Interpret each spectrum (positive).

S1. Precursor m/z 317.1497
257.1283, 100 <C15H17N2O2+>;
229.1333, 17 <C14H17N2O+>;
317.1495, 14 <C17H21N2O4+ precursor>;
285.1232, 14 <C16H17N2O3+>;
212.1069, 3
Assignment: The ion is C17H21N2O4+. RT 6.3 min.

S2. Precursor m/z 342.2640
186.1487, 100 <C10H20NO2+>;
142.1224, 49 <C8H16NO+>;
99.0801, 37 <C6H11O+>;
196.1330, 27 <C11H18NO2+>;
154.1225, 26 <C9H16NO+>;
228.1593, 25 <C12H22NO3+>;
71.0852, 22 <C5H11+>;
342.2640, 21 <C19H36NO4+ precursor>;
173.1171, 13 <C9H17O3+>;
125.0960, 12 <C8H13O+>;
109.1009, 12 <C8H13+>;
139.1114, 11 <C9H15O+>;
324.2536, 9;
67.0540, 9 <C5H7+>;
97.1009, 8 <C7H13+>;
107.0853, 8 <C8H11+>;
93.0695, 8 <C7H9+>;
86.0961, 8 <C5H12N+>;
156.1382, 7 <C9H18NO+>;
226.1800, 7 <C13H24NO2+>;
81.0697, 7 <C6H9+>;
203.1275, 7 <C10H19O4+>;
155.1065, 6 <C9H15O2+>;
95.0851, 6 <C7H11+>;
193.1223, 6;
83.0852, 6 <C6H11+>;
100.1118, 6 <C6H14N+>;
137.0961, 5 <C9H13O+>
Assignment: The ion is C19H36NO4+. RT 6.3 min.

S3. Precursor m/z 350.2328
350.2314, 100 <C20H32NO4+ precursor>;
318.2054, 35 <C19H28NO3+>;
332.2211, 12 <C20H30NO3+>;
109.1007, 11 <C8H13+>;
286.1794, 7 <C18H24NO2+>;
130.1222, 7 <C7H16NO+>;
318.1693, 5;
290.2109, 5 <C18H28NO2+>;
332.1853, 5;
332.2571, 4;
192.1376, 4 <C12H18NO+>;
149.0955, 4 <C10H13O+>;
300.1571, 4;
93.0696, 3 <C7H9+>;
109.0645, 3 <C7H9O+>;
314.2113, 3 <C20H28NO2+>;
257.8752, 3;
127.1114, 3 <C8H15O+>;
119.0853, 3 <C9H11+>;
67.0539, 3 <C5H7+>;
245.1890, 3 <C17H25O+>;
166.1221, 3 <C10H16NO+>;
314.1744, 3;
125.0598, 3 <C7H9O2+>;
274.2163, 3 <C18H28NO+>;
90.9764, 2;
202.1432, 2 <C10H20NO3+>;
145.1005, 2 <C11H13+>
Assignment: The ion is C20H32NO4+. RT 6.3 min.

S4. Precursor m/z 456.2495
456.2473, 100 <C25H34N3O5+ precursor>;
394.1992, 35 <C24H28NO4+>;
439.2207, 21 <C25H31N2O5+>;
411.2256, 18;
317.1480, 12 <C17H21N2O4+>;
257.1267, 9;
87.0435, 9 <C4H7O2+>;
407.1952, 9 <C24H27N2O4+>;
285.1226, 7 <C16H17N2O3+>;
422.1943, 4;
379.2003, 4 <C23H27N2O3+>;
438.2245, 3;
127.0751, 3 <C7H11O2+>;
438.3201, 3;
450.2913, 3;
78.0952, 3;
108.0799, 3 <C7H10N+>;
321.1293, 2;
119.0854, 2 <C9H11+>;
438.1164, 2;
160.0942, 2;
157.8281, 2;
123.9858, 2;
67.0810, 2
Assignment: The ion is C25H34N3O5+. RT 6.3 min.

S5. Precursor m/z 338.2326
320.2218, 100 <C19H30NO3+>;
338.2324, 21 <C19H32NO4+ precursor>;
288.1956, 12 <C18H26NO2+>;
70.0649, 5 <C4H8N+>
Assignment: Likely formula C19H31NO4 ([M+H]+, ion C19H32NO4+). RT 6.3 min.
Possible structures for C19H31NO4 [M+H]+ (probability): 0.48 CCCCCC(O)C=Cc1ocnc1CCCCCCC(=O)OC; 0.03 COC1CCC2CC3N(C)CCC4(C(C)C(=O)CCC34O)C2C1O; 0.49 none of these

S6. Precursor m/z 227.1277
163.1116, 100 <C11H15O+>;
135.1166, 77 <C10H15+>;
227.1276, 76 <C12H19O4+ precursor>;
95.0853, 54 <C7H11+>;
93.0696, 39 <C7H9+>;
145.1009, 39 <C11H13+>;
107.0853, 34 <C8H11+>;
79.0539, 28 <C6H7+>;
81.0696, 24 <C6H9+>;
121.1009, 23 <C9H13+>;
181.1221, 21 <C11H17O2+>;
55.0541, 21 <C4H7+>;
67.0540, 16 <C5H7+>;
83.0852, 15 <C6H11+>;
119.0853, 14 <C9H11+>;
107.0489, 13 <C7H7O+>;
69.0696, 12 <C5H9+>;
167.1064, 12 <C10H15O2+>;
55.0177, 10 <C3H3O+>;
95.0489, 9 <C6H7O+>;
83.0488, 9 <C5H7O+>;
117.0696, 9 <C9H9+>;
105.0697, 9 <C8H9+>;
99.0437, 8 <C5H7O2+>;
121.0645, 8 <C8H9O+>;
91.0540, 7 <C7H7+>;
97.0645, 7 <C6H9O+>;
139.1116, 7 <C9H15O+>
Assignment: Likely formula C12H18O4 ([M+H]+, ion C12H19O4+). RT 6.4 min.

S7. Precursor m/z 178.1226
178.1224, 100 <C11H16NO+ precursor>;
135.0677, 14 <C8H9NO+•>;
136.0755, 11 <C8H10NO+>;
93.0570, 6 <C6H7N+•>;
94.0648, 5 <C6H8N+>;
150.0911, 5 <C9H12NO+>;
91.0539, 3 <C7H7+>;
160.0755, 3;
132.0805, 3 <C9H10N+>;
136.1118, 2 <C9H14N+>;
107.0727, 2 <C7H9N+•>;
122.0596, 2 <C7H8NO+>;
135.1043, 2 <C9H13N+•>;
121.0883, 2 <C8H11N+•>;
163.0986, 2 <C10H13NO+•>;
107.0853, 2 <C8H11+>;
105.0699, 2 <C8H9+>;
133.1008, 2 <C10H13+>;
132.0888, 1;
55.0541, 1 <C4H7+>;
160.1122, 1 <C11H14N+>;
108.0804, 1 <C7H10N+>;
94.0286, 1 <C5H4NO+>;
93.0692, 1 <C7H9+>;
94.0729, 1;
67.0540, 1 <C5H7+>;
80.0492, 1 <C5H6N+>;
117.0572, 1
Assignment: The ion is C11H16NO+. RT 6.4 min.

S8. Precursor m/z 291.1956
291.1947, 100 <C18H27O3+ precursor>;
273.1841, 24 <C18H25O2+>;
81.0695, 16 <C6H9+>;
149.0956, 16 <C10H13O+>;
93.0694, 15 <C7H9+>;
119.0851, 15 <C9H11+>;
145.1007, 14 <C11H13+>;
105.0695, 13 <C8H9+>;
135.0800, 13 <C9H11O+>;
95.0851, 13 <C7H11+>;
107.0851, 13 <C8H11+>;
131.0851, 13 <C10H11+>;
147.1163, 12 <C11H15+>;
163.1113, 12 <C11H15O+>;
123.0800, 11 <C8H11O+>;
95.0487, 11 <C6H7O+>;
67.0539, 10;
109.0643, 10 <C7H9O+>;
121.1007, 10 <C9H13+>;
161.0956, 9 <C11H13O+>;
79.0538, 8 <C6H7+>;
147.0799, 8 <C10H11O+>;
133.1007, 8 <C10H13+>;
91.0538, 8 <C7H7+>;
69.0695, 8;
157.1007, 7 <C12H13+>;
117.0694, 7 <C9H9+>;
121.0643, 7 <C8H9O+>
Assignment: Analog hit: 8-[3-oxo-2-[(E)-pent-2-enyl]cyclopenten-1-yl]octanoic acid | CCC=CCC1=C(CCCCCCCC(=O)O)CCC1=O | [M+H]+ | delta -2.0157 | -H2. That gives C18H26O3 ([M+H]+). Suggests two fewer hydrogens (one more ring or double bond). The link is tentative. RT 6.4 min.

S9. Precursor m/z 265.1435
121.1009, 100 <C9H13+>;
181.1221, 94 <C11H17O2+>;
265.1431, 83 <C15H21O4+ precursor>;
163.1116, 63 <C11H15O+>;
247.1327, 53 <C15H19O3+>;
135.1166, 33 <C10H15+>;
205.1221, 29 <C13H17O2+>;
145.1011, 29 <C11H13+>;
99.0438, 21 <C5H7O2+>;
229.1222, 21 <C15H17O2+>;
107.0853, 19 <C8H11+>;
161.0959, 19 <C11H13O+>;
93.0697, 17 <C7H9+>;
81.0696, 17 <C6H9+>;
119.0853, 17 <C9H11+>;
85.0281, 17 <C4H5O2+>;
95.0488, 17 <C6H7O+>;
159.1166, 15 <C12H15+>;
219.1378, 15 <C14H19O2+>;
207.1014, 15 <C12H15O3+>;
187.1116, 14 <C13H15O+>;
149.0959, 14 <C10H13O+>;
189.0906, 13 <C12H13O2+>;
123.0801, 13 <C8H11O+>;
135.0802, 12 <C9H11O+>;
201.1272, 12 <C14H17O+>;
95.0852, 12 <C7H11+>;
121.0646, 11 <C8H9O+>
Assignment: The ion is C15H21O4+. RT 6.4 min.

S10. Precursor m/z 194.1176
194.1174, 100 <C11H16NO2+ precursor>;
135.0439, 80 <C8H7O2+>;
58.0650, 19 <C3H8N+>;
152.0704, 18 <C8H10NO2+>;
107.0489, 12 <C7H7O+>;
138.0548, 7 <C7H8NO2+>;
142.9780, 6;
176.1068, 5 <C11H14NO+>;
170.9728, 4;
180.0654, 4;
166.1225, 3 <C10H16NO+>;
110.0599, 3;
149.0596, 3;
134.1044, 3;
152.1069, 2;
148.1119, 2;
91.0540, 2
Assignment: The ion is C11H16NO2+. RT 6.4 min.
Possible structures (probability): 0.14 isoproterenol, CC(C)NCC(O)c1ccc(O)c(O)c1 as [M+H-H2O]+; 0.06 2-phenyl-2-(propan-2-ylamino)acetic acid, CC(C)NC(C(=O)O)c1ccccc1 as [M+H]+; 0.05 (4-carboxyphenyl)methyl-trimethylazanium, C[N+](C)(C)Cc1ccc(C(=O)O)cc1 as [M]+; 0.04 2-phenyl-2-(propylamino)acetic acid, CCCNC(C(=O)O)c1ccccc1 as [M+H]+; 0.71 none of these

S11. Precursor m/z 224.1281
224.1279, 100 <C12H18NO3+ precursor>;
93.0697, 67 <C7H9+>;
165.0544, 48 <C9H9O3+>;
113.9635, 42;
121.0646, 29 <C8H9O+>;
155.9746, 26;
79.0540, 19 <C6H7+>;
177.9562, 17;
141.9585, 16;
58.0650, 15 <C3H8N+>;
200.9721, 13;
159.9690, 13;
131.9741, 13;
91.0540, 12 <C7H7+>;
206.1539, 11;
156.9824, 11;
132.9586, 9;
164.1068, 9 <C10H14NO+>;
60.0806, 8 <C3H10N+>;
114.9479, 8;
119.0489, 7 <C8H7O+>;
137.9639, 7;
192.1015, 5 <C11H14NO2+>;
206.1172, 5 <C12H16NO2+>;
178.1588, 5;
95.0488, 5 <C6H7O+>;
56.9421, 5;
166.1222, 5 <C10H16NO+>
Assignment: The ion is C12H18NO3+. RT 6.4 min.

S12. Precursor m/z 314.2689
100.1118, 100 <C6H14N+>;
114.1275, 30 <C7H16N+>;
156.0654, 16;
200.1643, 6 <C11H22NO2+>;
86.0961, 6 <C5H12N+>;
314.2725, 6;
130.0497, 5 <C5H8NO3+>;
84.0441, 4 <C4H6NO+>;
71.0852, 3;
182.1537, 3;
83.0852, 3
Assignment: The ion is C18H36NO3+. RT 6.4 min.

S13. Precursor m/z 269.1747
81.0696, 100 <C6H9+>;
93.0697, 71 <C7H9+>;
191.1064, 69 <C12H15O2+>;
67.0540, 62 <C5H7+>;
269.1744, 59 <C15H25O4+ precursor>;
219.1015, 54;
107.0854, 48 <C8H11+>;
95.0853, 46 <C7H11+>;
69.0696, 45 <C5H9+>;
145.1008, 43 <C11H13+>;
79.0539, 43 <C6H7+>;
149.1324, 43 <C11H17+>;
173.0958, 38 <C12H13O+>;
121.1010, 35 <C9H13+>;
209.1171, 34 <C12H17O3+>;
163.1115, 33 <C11H15O+>;
237.1122, 30;
57.0333, 30 <C3H5O+>;
159.1167, 28 <C12H15+>;
233.1171, 26;
251.1278, 25;
105.0697, 25 <C8H9+>;
177.0910, 25;
135.1165, 24 <C10H15+>;
201.0909, 22;
97.0644, 22 <C6H9O+>;
149.0960, 21 <C10H13O+>;
91.0541, 20 <C7H7+>
Assignment: The ion is C15H25O4+. RT 6.6 min.

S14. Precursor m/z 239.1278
179.1064, 100 <C11H15O2+>;
203.1065, 69 <C13H15O2+>;
161.0959, 58 <C11H13O+>;
221.1170, 51 <C13H17O3+>;
239.1274, 41 <C13H19O4+ precursor>;
133.1011, 36 <C10H13+>;
151.1116, 20 <C10H15O+>;
123.0803, 17 <C8H11O+>;
107.0854, 16 <C8H11+>;
93.0698, 15 <C7H9+>;
193.1221, 14 <C12H17O2+>;
143.0854, 13;
97.0646, 13 <C6H9O+>;
175.1115, 13 <C12H15O+>;
69.0697, 12 <C5H9+>;
105.0698, 11 <C8H9+>;
137.0596, 11 <C8H9O2+>;
81.0697, 11 <C6H9+>;
109.1011, 10 <C8H13+>;
119.0854, 9 <C9H11+>;
95.0854, 9 <C7H11+>;
125.0596, 9 <C7H9O2+>;
57.0334, 8 <C3H5O+>;
137.0959, 8 <C9H13O+>;
181.0854, 7;
167.1064, 7;
109.0647, 7 <C7H9O+>;
159.1167, 7
Assignment: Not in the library, but it fragments like Methyl jasmonate (CCC=CCC1C(=O)CCC1CC(=O)OC) offset by +13.9793 = +O -H2. Likely C13H18O4, observed as [M+H]+. The link is tentative. RT 6.6 min.

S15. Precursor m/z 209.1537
109.1012, 100 <C8H13+>;
149.1325, 19 <C11H17+>;
67.0541, 14 <C5H7+>;
107.0855, 13 <C8H11+>;
69.0698, 12 <C5H9+>;
121.1011, 10 <C9H13+>;
191.1430, 10 <C13H19O+>;
93.0698, 7 <C7H9+>;
71.0490, 7 <C4H7O+>;
81.0697, 6 <C6H9+>;
151.1117, 6 <C10H15O+>;
133.1011, 6 <C10H13+>;
173.1324, 5 <C13H17+>;
127.1117, 4 <C8H15O+>;
209.1535, 4 <C13H21O2+ precursor>;
135.0804, 4 <C9H11O+>
Assignment: The ion is C13H21O2+. RT 6.6 min.

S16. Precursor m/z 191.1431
191.1430, 100 <C13H19O+ precursor>;
173.1324, 50 <C13H17+>;
149.1324, 47 <C11H17+>;
135.0804, 44 <C9H11O+>;
133.1011, 41 <C10H13+>;
121.1010, 38 <C9H13+>;
147.1168, 34 <C11H15+>;
105.0697, 27 <C8H9+>;
107.0854, 27 <C8H11+>;
93.0697, 24 <C7H9+>;
131.0855, 17 <C10H11+>;
119.0854, 16 <C9H11+>;
69.0697, 13 <C5H9+>;
95.0853, 13 <C7H11+>;
145.1011, 12 <C11H13+>;
71.0490, 11 <C4H7O+>;
97.0646, 11 <C6H9O+>;
158.1090, 11 <C12H14+•>;
85.0646, 8 <C5H9O+>;
91.0541, 8 <C7H7+>;
81.0697, 7 <C6H9+>;
176.1195, 6 <C12H16O+•>;
109.0647, 5 <C7H9O+>;
123.0803, 5 <C8H11O+>;
143.0854, 5 <C11H11+>;
79.0540, 4 <C6H7+>;
149.0960, 4 <C10H13O+>;
67.0541, 4 <C5H7+>
Assignment: The ion is C13H19O+. RT 6.6 min.

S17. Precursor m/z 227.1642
109.1011, 100 <C8H13+>;
133.1010, 23 <C10H13+>;
149.1323, 22 <C11H17+>;
71.0489, 15 <C4H7O+>;
121.1010, 14 <C9H13+>;
127.1116, 14 <C8H15O+>;
107.0854, 13 <C8H11+>;
191.1429, 11 <C13H19O+>;
93.0697, 11 <C7H9+>;
173.1323, 8 <C13H17+>;
67.0541, 7 <C5H7+>;
69.0697, 6 <C5H9+>;
85.0646, 5 <C5H9O+>;
83.0489, 4;
147.1167, 4;
81.0697, 4;
135.0803, 4;
95.0853, 4;
151.1116, 3;
105.0697, 3
Assignment: The ion is C13H23O3+. RT 6.6 min.

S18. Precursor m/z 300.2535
172.1332, 100 <C9H18NO2+>;
140.1068, 32 <C8H14NO+>;
95.0853, 14 <C7H11+>;
97.1009, 8 <C7H13+>;
300.2535, 3 <C17H34NO3+ precursor>
Assignment: The ion is C17H34NO3+. RT 6.7 min.

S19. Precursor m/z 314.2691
142.1589, 100 <C9H20N+>;
172.1330, 32 <C9H18NO2+>;
154.1225, 15 <C9H16NO+>;
314.2693, 5 <C18H36NO3+ precursor>;
69.0696, 4 <C5H9+>;
83.0852, 3;
109.1010, 3
Assignment: The ion is C18H36NO3+. RT 6.7 min.

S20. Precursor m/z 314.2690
172.1329, 100 <C9H18NO2+>;
173.1363, 99;
154.1224, 46 <C9H16NO+>;
155.1258, 42;
142.1587, 32 <C9H20N+>;
143.1621, 28;
109.1009, 10 <C8H13+>;
110.1042, 7;
69.0696, 6 <C5H9+>;
95.0852, 4 <C7H11+>;
81.0696, 4;
119.0853, 4;
67.0539, 3
Assignment: The ion is C18H36NO3+. RT 6.7 min.

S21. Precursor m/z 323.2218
81.0696, 100 <C6H9+>;
109.0645, 84 <C7H9O+>;
305.1743, 48;
323.2213, 40 <C19H31O4+ precursor>;
287.1638, 25;
99.0801, 25 <C6H11O+>;
95.0488, 24 <C6H7O+>;
93.0696, 23 <C7H9+>;
291.1950, 22 <C18H27O3+>;
107.0852, 22 <C8H11+>;
121.1008, 21 <C9H13+>;
95.0852, 21 <C7H11+>;
305.2109, 19 <C19H29O3+>;
151.0751, 18 <C9H11O2+>;
79.0539, 17 <C6H7+>;
263.1639, 17 <C16H23O3+>;
67.0540, 16 <C5H7+>;
273.1846, 16 <C18H25O2+>;
277.1794, 16 <C17H25O3+>;
149.0958, 16 <C10H13O+>;
127.0751, 15 <C7H11O2+>;
109.1009, 14 <C8H13+>;
125.0958, 14 <C8H13O+>;
119.0852, 13 <C9H11+>;
123.0801, 13 <C8H11O+>;
145.1009, 13 <C11H13+>;
135.0802, 13 <C9H11O+>;
105.0696, 13 <C8H9+>
Assignment: The ion is C19H31O4+. RT 6.8 min.

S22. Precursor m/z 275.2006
275.1997, 100 <C18H27O2+ precursor>;
105.0694, 30 <C8H9+>;
133.1007, 27 <C10H13+>;
119.0850, 25 <C9H11+>;
107.0851, 20 <C8H11+>;
147.1163, 19 <C11H15+>;
91.0538, 17 <C7H7+>;
95.0850, 15 <C7H11+>;
145.1006, 15 <C11H13+>;
81.0694, 14 <C6H9+>;
93.0694, 13 <C7H9+>;
159.1163, 12 <C12H15+>;
226.8927, 11;
131.0851, 11 <C10H11+>;
208.8824, 11;
109.0643, 10 <C7H9O+>;
121.0642, 10 <C8H9O+>;
95.0487, 10 <C6H7O+>;
149.0956, 9 <C10H13O+>;
161.0956, 8 <C11H13O+>;
121.1006, 8 <C9H13+>;
257.1894, 7 <C18H25O+>;
167.1062, 7 <C10H15O2+>;
163.1112, 7 <C11H15O+>;
143.0850, 7 <C11H11+>;
145.0684, 7;
123.0801, 7 <C8H11O+>;
229.1215, 7
Assignment: The ion is C18H27O2+. Class: Fatty Acyls. RT 6.8 min.

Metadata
Mass spectrometer: Orbitrap Fusion Lumos
Study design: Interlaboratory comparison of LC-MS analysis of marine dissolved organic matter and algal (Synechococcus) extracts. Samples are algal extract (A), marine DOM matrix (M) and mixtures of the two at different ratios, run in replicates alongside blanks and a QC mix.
Material: algal extract
Method: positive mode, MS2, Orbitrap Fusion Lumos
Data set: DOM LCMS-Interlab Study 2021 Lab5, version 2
